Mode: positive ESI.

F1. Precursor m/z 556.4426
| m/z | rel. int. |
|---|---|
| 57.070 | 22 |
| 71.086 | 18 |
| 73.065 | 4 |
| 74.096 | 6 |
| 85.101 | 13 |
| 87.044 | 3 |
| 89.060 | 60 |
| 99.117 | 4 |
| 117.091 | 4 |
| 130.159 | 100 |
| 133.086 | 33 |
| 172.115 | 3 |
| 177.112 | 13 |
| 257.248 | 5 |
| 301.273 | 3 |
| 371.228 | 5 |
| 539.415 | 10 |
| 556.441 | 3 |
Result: Composition C28H62NO9+; not identified further. (p = 1.00). It comes off at 9.1 min.
Assigned peaks: 57.070: C4H9+; 71.086: C5H11+; 73.065: C4H9O+; 85.101: C6H13+; 89.060: C4H9O2+; 133.086: C6H13O3+; 177.112: C8H17O4+; 257.248: C16H33O2+; 371.228: C16H35O9+; 539.415: C28H59O9+; 556.441: C28H62NO9+ precursor

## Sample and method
Species named by the depositors: Cyanobacteria
Acquired on: Q Exactive
Preparation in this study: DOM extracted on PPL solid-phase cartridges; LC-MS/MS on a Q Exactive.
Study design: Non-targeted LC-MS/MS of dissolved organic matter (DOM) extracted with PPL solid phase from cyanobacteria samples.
Extract: PPL solid phase extraction
Material: dissolved organic matter PPL extract
Data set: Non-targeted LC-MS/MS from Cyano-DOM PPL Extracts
